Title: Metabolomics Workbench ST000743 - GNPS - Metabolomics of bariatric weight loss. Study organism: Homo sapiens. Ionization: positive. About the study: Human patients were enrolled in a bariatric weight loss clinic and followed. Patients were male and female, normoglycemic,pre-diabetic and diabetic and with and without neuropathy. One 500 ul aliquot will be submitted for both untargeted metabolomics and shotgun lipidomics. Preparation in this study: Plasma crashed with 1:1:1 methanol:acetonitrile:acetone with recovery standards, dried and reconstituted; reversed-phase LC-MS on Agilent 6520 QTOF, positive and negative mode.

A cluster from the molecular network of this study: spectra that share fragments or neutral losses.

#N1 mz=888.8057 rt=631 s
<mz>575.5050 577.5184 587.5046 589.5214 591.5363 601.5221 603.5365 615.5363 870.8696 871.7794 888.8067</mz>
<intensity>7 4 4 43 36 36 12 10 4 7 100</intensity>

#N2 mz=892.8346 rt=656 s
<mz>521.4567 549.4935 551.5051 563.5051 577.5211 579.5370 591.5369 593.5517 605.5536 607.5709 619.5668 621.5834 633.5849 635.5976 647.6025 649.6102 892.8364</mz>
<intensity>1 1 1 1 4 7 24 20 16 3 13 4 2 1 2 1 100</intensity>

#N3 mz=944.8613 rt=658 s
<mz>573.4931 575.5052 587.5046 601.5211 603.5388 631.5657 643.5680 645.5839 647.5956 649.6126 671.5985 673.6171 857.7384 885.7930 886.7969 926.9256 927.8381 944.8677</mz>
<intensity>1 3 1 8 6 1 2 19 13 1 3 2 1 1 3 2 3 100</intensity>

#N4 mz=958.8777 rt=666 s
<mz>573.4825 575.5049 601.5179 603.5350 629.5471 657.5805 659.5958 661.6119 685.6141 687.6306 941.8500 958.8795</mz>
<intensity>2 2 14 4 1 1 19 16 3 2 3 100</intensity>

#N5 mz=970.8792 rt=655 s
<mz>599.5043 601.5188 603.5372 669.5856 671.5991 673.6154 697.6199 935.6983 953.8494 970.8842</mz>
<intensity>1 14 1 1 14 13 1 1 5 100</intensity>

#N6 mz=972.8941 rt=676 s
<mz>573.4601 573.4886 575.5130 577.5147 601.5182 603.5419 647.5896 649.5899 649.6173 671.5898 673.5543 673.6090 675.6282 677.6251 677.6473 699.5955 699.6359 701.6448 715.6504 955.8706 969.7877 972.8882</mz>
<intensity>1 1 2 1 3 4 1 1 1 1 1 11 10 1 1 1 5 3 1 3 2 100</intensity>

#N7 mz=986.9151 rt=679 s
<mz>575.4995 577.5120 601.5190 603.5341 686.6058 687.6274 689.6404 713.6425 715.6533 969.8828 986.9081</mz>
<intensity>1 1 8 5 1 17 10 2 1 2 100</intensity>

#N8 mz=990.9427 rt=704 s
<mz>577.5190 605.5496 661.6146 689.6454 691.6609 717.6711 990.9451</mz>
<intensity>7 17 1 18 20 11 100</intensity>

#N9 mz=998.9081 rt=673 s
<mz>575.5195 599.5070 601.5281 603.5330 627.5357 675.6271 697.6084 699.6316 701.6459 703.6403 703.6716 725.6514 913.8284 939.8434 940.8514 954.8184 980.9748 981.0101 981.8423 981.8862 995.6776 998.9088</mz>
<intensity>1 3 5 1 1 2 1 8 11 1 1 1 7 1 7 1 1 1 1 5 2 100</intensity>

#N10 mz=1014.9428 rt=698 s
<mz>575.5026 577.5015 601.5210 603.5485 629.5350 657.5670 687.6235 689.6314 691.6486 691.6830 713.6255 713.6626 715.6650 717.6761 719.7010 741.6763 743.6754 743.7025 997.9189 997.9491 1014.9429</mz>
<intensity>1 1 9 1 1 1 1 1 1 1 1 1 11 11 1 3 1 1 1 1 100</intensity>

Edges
N5 vs N4: delta m/z 12.0014, +C
N7 vs N4: delta m/z 28.0374, +C2H4
N4 vs N3: delta m/z 14.0164, +CH2
N6 vs N4: delta m/z 14.0164, +CH2
N10 vs N4: delta m/z 56.0651, +C4H8
N7 vs N1: delta m/z 98.1094, +C7H14
N8 vs N7: delta m/z 4.0276, +H4
N9 vs N3: delta m/z 54.0468, +C4H6
N2 vs N1: delta m/z 4.0289, +H4

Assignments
N5: Lipid: TG 59:4 (C62H112O6, [M+NH4]+).
N4: Lipid: TG 58:3 (C61H112O6, [M+NH4]+). Sum composition; the individual chains are not resolved.
N7: Ion formula probably C63H120NO6+.
N3: The ion is C60H114NO6+. Likely class: Glycerolipids.
N6: The ion is C62H118NO6+. Likely class: Glycerolipids.
N10: Fragment formulas: 997.9189 C65H121O6+, 741.6763 C49H89O4+, 717.6761 C47H89O4+, 713.6626 C44H89O6+, 601.5210 C39H69O4+, 575.5026 C37H67O4+. The ion is C65H124NO6+. Likely class: Glycerolipids.
N1: [M+NH4]+ of TG 53:3, C56H102O6 (rule-based lipid annotation). Only the total of carbons and double bonds is known.
N8: [M+NH4]+ of TG 60:1, C63H120O6 (rule-based lipid annotation).
N9: The ion is C64H120NO6+. Likely class: Glycerolipids.
N2: triacylglycerol; TG 53:1; C56H106O6; [M+NH4]+. Sum composition; the individual chains are not resolved.
